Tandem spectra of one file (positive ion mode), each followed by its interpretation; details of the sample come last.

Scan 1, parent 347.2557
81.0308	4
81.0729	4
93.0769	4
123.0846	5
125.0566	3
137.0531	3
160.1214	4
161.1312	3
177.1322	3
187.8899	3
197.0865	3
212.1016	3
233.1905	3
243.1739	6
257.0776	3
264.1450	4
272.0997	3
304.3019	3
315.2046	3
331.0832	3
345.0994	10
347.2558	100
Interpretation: Unassigned. Eluted at 542 s.

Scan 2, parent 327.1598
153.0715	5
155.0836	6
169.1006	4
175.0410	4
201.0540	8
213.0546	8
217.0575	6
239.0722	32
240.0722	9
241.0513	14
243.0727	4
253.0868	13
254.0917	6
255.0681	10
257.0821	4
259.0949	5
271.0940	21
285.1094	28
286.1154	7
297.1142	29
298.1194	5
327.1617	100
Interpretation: Unassigned. Eluted at 582 s.

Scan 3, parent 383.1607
116.0502	4	C8H6N+
134.0606	100	C8H8NO+
135.0645	5
145.0663	3
152.0703	11	C8H10NO2+
161.0964	7	C11H13O+
166.0500	5	C8H8NO3+
187.0755	6	C12H11O2+
218.1180	92	C13H16NO2+
219.1194	5
232.0968	10	C13H14NO3+
313.1428	12	C19H21O4+
314.1474	3
381.1817	3
381.2407	3
381.2796	3
383.1602	25	precursor
Interpretation: C21H23N2O5+; most likely C21H22N2O5 as [M+H]+. No structure assigned. Confidence 0.93. Eluted at 434 s.

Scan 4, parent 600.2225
125.0586	3
165.0903	4	C10H13O2+
221.1575	5
231.0689	3	C16H9NO+•
243.1750	5	C17H23O+
257.0766	3
273.0637	15	C14H11NO5+•
274.0669	3
287.0798	3	C15H13NO5+•
288.0861	22	C15H14NO5+
289.0874	3
313.1428	9	C19H21O4+
324.0862	4	C18H14NO5+
340.1208	5
345.2404	8
349.1616	2
354.1335	9	C20H20NO5+
355.1348	4
438.2292	7
438.7368	3
498.1175	3	C28H20NO8+
600.2230	100	precursor
Interpretation: C34H34NO9+; most likely C34H33NO9 as [M+H]+. No structure assigned. Class: Quinolines and derivatives. Confidence 0.93. Eluted at 472 s.
Chance of each structure for C34H33NO9 [M+H]+: C=CC(C)(C)c1c2c(c(O)c3ccc(=O)oc13)C(c1c(OC)cc(O)c3c(=O)c4ccc(O)c(OC)c4[nH]c13)CC(C)(C)O2 (in silico): 14%; something else: 86%

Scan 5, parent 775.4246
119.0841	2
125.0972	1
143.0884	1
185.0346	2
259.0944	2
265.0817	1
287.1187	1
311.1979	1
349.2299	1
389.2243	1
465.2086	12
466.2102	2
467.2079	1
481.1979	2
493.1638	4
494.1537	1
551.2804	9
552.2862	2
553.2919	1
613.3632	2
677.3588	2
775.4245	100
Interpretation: No confident match or formula. Eluted at 421 s.

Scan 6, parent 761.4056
203.0345	3
215.0337	4
229.0851	2
239.0723	2
243.1015	3
245.0799	3
257.0830	17
259.0969	4
271.0968	12	C16H15O4+
313.1449	100	C19H21O4+
314.1452	16
315.1462	6
379.2669	5
381.2059	55	C24H29O4+
382.2127	17	C24H30O4+•
699.3844	2
Interpretation: The ion is C48H57O8+. Class: Coumarins and derivatives. Confidence 0.98. Eluted at 555 s.

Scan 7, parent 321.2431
79.0543	7	C6H7+
81.0684	11
91.0536	9	C7H7+
93.0694	17	C7H9+
95.0853	8	C7H11+
97.0630	11
105.0692	20	C8H9+
107.0852	10	C8H11+
119.0856	13	C9H11+
131.0851	10	C10H11+
133.1009	21	C10H13+
135.1164	9	C10H15+
145.1021	10	C11H13+
147.1170	8	C11H15+
149.0960	8	C10H13O+
177.1284	11	C12H17O+
179.1460	14
257.1898	10	C18H25O+
275.2014	100	C18H27O2+
276.2064	21
281.0800	9
321.2444	22	precursor
Interpretation: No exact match. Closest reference: FA 18:2;O3 ([M+H-2H2O]+ 293.2111), shifted by +28.0313 (+C2H4). Ion formula C20H33O3+. The link is tentative. Eluted at 533 s.

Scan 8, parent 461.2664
79.0540	3
81.0699	5	C6H9+
93.0700	5	C7H9+
95.0852	5	C7H11+
109.1015	3
119.0851	2
127.0143	5
131.0838	2
135.1144	3
183.0418	11	C5H12O5P+
201.0526	5	C5H14O6P+
261.2231	3
335.2587	100	C21H35O3+
336.2628	21
337.2677	3
445.2915	3
459.3302	3
Interpretation: C23H42O7P+; most likely C23H41O7P as [M+H]+. No structure assigned. Confidence 0.99. Eluted at 451 s.
Chance of each structure for C23H41O7P [M+H]+: CCC=CCC=CCC=CCCCCCCCC(=O)OCC(O)COP(=O)(O)OCC: 44%; CCC=CCC=CCC=CCCCCCCCC(=O)OC(CO)COP(=O)(O)OCC (in silico): 4%; something else: 52%

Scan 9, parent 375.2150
113.9802	3
133.0859	3
234.9911	3
259.0882	2
265.0978	3
301.1779	6	C17H26NaO3+
311.0589	2
313.1442	2
324.8215	2
327.0498	3
329.1726	53	C18H26NaO4+
330.1735	8
331.1792	3
335.1370	4
345.0614	3
348.1284	2
350.0646	3
357.2059	3
373.1268	10
373.1938	3
373.2346	8
375.2140	100	precursor
Interpretation: The ion is C20H32NaO5+. Confidence 0.98. Eluted at 447 s.

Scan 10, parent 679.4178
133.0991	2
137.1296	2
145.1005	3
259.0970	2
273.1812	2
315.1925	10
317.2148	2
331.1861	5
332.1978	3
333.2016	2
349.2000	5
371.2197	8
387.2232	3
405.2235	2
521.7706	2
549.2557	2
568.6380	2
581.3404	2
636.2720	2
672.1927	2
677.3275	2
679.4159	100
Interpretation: No annotation. Eluted at 600 s.

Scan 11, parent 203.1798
81.0711	9
93.0706	4	C7H9+
95.0849	12	C7H11+
96.0902	2
105.0694	10	C8H9+
107.0854	6	C8H11+
109.1007	10	C8H13+
117.0703	2	C9H9+
119.0857	23	C9H11+
121.0998	9
123.1169	5	C9H15+
133.1024	22
134.1013	2
135.1157	3
145.1007	3	C11H13+
146.1051	2
147.1172	30	C11H15+
148.1222	3
161.1338	9
162.1363	3
175.1497	5
203.1792	100	precursor
Interpretation: The ion is C15H23+. Confidence 1.00. Eluted at 477 s.

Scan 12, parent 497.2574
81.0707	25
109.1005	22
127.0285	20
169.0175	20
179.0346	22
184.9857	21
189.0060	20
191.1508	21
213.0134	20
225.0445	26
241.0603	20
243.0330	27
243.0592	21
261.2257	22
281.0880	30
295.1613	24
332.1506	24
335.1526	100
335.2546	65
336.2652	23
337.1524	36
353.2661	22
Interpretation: Unknown. Eluted at 660 s.

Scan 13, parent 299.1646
147.0446	11	C9H7O2+
175.0391	100	C10H7O3+
176.0428	9
189.0554	2
231.1021	44	C14H15O3+
232.1061	6
Interpretation: C19H23O3+; most likely C19H22O3 as [M+H]+. No structure assigned. Class: Coumarins and derivatives. Confidence 0.97. Eluted at 485 s.
Chance of each structure for C19H22O3 [M+H]+: 8-(3',3'-dimethylallyl)-7-(3',3'-dimethylallyloxy)coumarin, CC(C)=CCOc1ccc2ccc(=O)oc2c1CC=C(C)C: 26%; 7-(3-methylbut-2-enoxy)-6-(3-methylbut-2-enyl)chromen-2-one, CC(C)=CCOc1cc2oc(=O)ccc2cc1CC=C(C)C: 4%; something else: 70%

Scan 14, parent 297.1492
80.0568	4
81.0700	6	C6H9+
95.0931	4
119.0480	8
129.0705	6	C10H9+
142.0771	5
152.0318	4
152.0640	8
157.1027	5
167.0858	14	C13H11+
175.0387	7	C10H7O3+
185.0552	9
185.0968	11	C13H13O+
187.0727	5
195.0812	11	C14H11O+
199.0783	11
223.0754	33	C15H11O2+
241.0862	100	C15H13O3+
242.0919	6
256.1604	5
260.0828	4
297.1497	74	precursor
Interpretation: The ion is C19H21O3+. Confidence 0.94. Eluted at 469 s.
Chance of each structure for C19H20O3 [M+H]+: CC(C)=CCc1c2c(cc3ccc(=O)oc13)C=CC(C)(C)O2: 7%; CC(C)=CCc1cc2ccc(=O)oc2c2c1OC(C)(C)C=C2: 3%; CC(C)=CCc1cc2cc3c(cc2oc1=O)OC(C)(C)C=C3: 3%; something else: 87%

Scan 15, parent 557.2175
165.0553	7	C9H9O3+
175.0387	15	C10H7O3+
187.0398	16	C11H7O3+
191.0337	4
203.0358	4
203.0713	91	C12H11O3+
204.0748	12
215.0325	19
215.0703	15	C13H11O3+
216.0353	4
229.0847	4
239.0690	4
245.0812	81	C14H13O4+
246.0831	17
257.0813	100	C15H13O4+
258.0855	21
259.0911	5
265.0712	5	C13H13O6+
313.1447	97	C19H21O4+
314.1477	19
403.1400	6	C21H23O8+
489.1548	6	C28H25O8+
Interpretation: C33H33O8+; most likely C33H32O8 as [M+H]+. No structure assigned. Class: Coumarins and derivatives. Confidence 0.97. Eluted at 480 s.
Chance of each structure for C33H32O8 [M+H]+: C=CC(C)(C)c1c2c(c(OC3c4c(ccc5ccc(=O)oc45)OC(C)(C)C3O)c3ccc(=O)oc13)C=CC(C)(C)O2: 19%; something else: 81%

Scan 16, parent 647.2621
131.0720	2
149.1008	2
335.1268	100
336.1309	22
337.2415	2
338.1372	2
353.1353	13	C19H22NaO5+
354.1414	2
631.4076	2
Interpretation: The ion is C38H40NaO8+. Class: Coumarins and derivatives. Confidence 0.97. Eluted at 421 s.

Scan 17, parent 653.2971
431.1868	2
454.1744	3
475.2139	4
519.2362	2
547.2351	13	C33H31N4O4+
548.2375	6
575.2324	2
607.2557	100	C35H35N4O6+
608.2586	43
609.2618	8
610.2645	2
653.2886	2
Interpretation: C37H41N4O7+; most likely C37H40N4O7 as [M+H]+. No structure assigned. Class: Tetrapyrroles and derivatives. Confidence 0.98. Eluted at 563 s.

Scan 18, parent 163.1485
77.0370	1
79.0537	3	C6H7+
81.0700	30	C6H9+
83.0860	2	C6H11+
93.0686	1
95.0864	3	C7H11+
96.0913	1
107.0856	51	C8H11+
108.0889	4
121.1018	3	C9H13+
135.1168	4	C10H15+
152.9912	1
163.1488	100	precursor
Interpretation: The ion is C12H19+. Confidence 1.00. Eluted at 473 s.

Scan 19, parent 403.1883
319.0937	5	C18H16NaO4+
334.1180	48	C19H19NaO4+•
335.1259	100	C19H20NaO4+
336.1295	16
403.1888	91
Interpretation: C24H28NaO4+; most likely C24H28O4 as [M+Na]+. No structure assigned. Confidence 0.98. Eluted at 553 s.
Chance of each structure for C24H28O4 [M+Na]+: Ponfolin, C=CC(C)(C)Oc1c2c(c(C(C)(C)C=C)c3oc(=O)ccc13)OC(C)(C)C=C2: 26%; Clausarin, C=CC(C)(C)c1cc2c(O)c3c(c(C(C)(C)C=C)c2oc1=O)OC(C)(C)C=C3: 4%; something else: 70%

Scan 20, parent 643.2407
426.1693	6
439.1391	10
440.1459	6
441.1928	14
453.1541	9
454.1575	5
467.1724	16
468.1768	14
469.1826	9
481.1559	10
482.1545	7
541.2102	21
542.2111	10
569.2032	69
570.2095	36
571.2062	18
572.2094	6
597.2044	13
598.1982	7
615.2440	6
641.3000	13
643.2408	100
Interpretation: Unknown. Eluted at 449 s.

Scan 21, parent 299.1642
131.0499	13	C9H7O+
159.0440	8	C10H7O2+
187.0389	100	C11H7O3+
188.0439	13
243.1026	39	C15H15O3+
244.1068	5
299.1653	46	precursor
Interpretation: The ion is C19H23O3+. Confidence 1.00. Eluted at 432 s.

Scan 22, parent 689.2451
400.1523	16
414.1696	9
428.1777	7
429.1917	13
430.1981	7
455.1708	15
483.1644	9
557.2371	13
558.2432	12
585.2328	19	C31H36F2N2O5P+
586.2335	8
587.2325	7
602.2367	34
603.2390	15
604.2375	7
643.2356	6
645.2524	16	C33H40F2N2O7P+
646.2524	7
661.2496	11	C33H40F2N2O8P+
671.2331	13	C34H38F2N2O8P+
672.2338	7
689.2458	100	precursor
Interpretation: C34H40F2N2O9P+ fits the precursor and fragments; [M+H]+ of C34H39F2N2O9P. Structure not assigned. Eluted at 469 s.

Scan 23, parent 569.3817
95.0855	1	C7H11+
107.0841	1
172.1293	1
179.0850	2	C14H11+
181.0783	1
202.0801	1
235.1323	9	C14H19O3+
250.1839	1
261.2254	1
269.1750	2	C15H25O4+
291.1256	1
291.1556	3
292.1642	2
305.2571	1
335.1810	1
335.2548	6	C19H36NaO3+
342.7140	1
345.2429	2	C22H33O3+
452.2194	1
567.2962	3
567.3644	3
569.3798	100	precursor
Interpretation: The ion is C33H54NaO6+. Another ion of the same compound would help confirm this. Confidence 0.93. Eluted at 645 s.

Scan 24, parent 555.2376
189.0572	12
203.0330	8
227.0720	10
243.1010	23	C15H15O3+
245.0815	100	C14H13O4+
246.0838	26
253.0882	15
257.0803	35	C15H13O4+
258.0843	16
271.0971	12	C16H15O4+
313.1451	80	C19H21O4+
314.1445	13
423.2364	8
423.7416	6
431.1122	22	C25H19O7+
432.1116	8
487.1750	90	C29H27O7+
488.1774	29
489.1787	7
499.1754	24	C30H27O7+
500.1777	10
555.2397	14	precursor
Interpretation: C34H35O7+; most likely C34H34O7 as [M+H]+. No structure assigned. Confidence 0.91. Eluted at 572 s.

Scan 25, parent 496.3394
86.0978	4
91.0379	3
104.1072	36	C5H14NO+
105.1107	4
124.9998	7	C2H6O4P+
184.0733	70	C5H15NO4P+
185.0745	4
213.0551	9
224.1410	4	C9H23NO3P+
236.1500	7
246.1259	5	C11H21NO3P+
266.1539	9
267.1024	3
313.2733	5	C19H37O3+
337.2749	5	C21H37O3+
422.1797	6
460.1886	4
476.2215	10
478.3337	5
493.1692	3
494.2355	14
496.3412	100	precursor
Interpretation: Lipid: LPC 16:0 (C24H50NO7P, [M+H]+). Eluted at 437 s.

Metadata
Sample origin: Citrus sinensis
MS platform: maXis 4G
Study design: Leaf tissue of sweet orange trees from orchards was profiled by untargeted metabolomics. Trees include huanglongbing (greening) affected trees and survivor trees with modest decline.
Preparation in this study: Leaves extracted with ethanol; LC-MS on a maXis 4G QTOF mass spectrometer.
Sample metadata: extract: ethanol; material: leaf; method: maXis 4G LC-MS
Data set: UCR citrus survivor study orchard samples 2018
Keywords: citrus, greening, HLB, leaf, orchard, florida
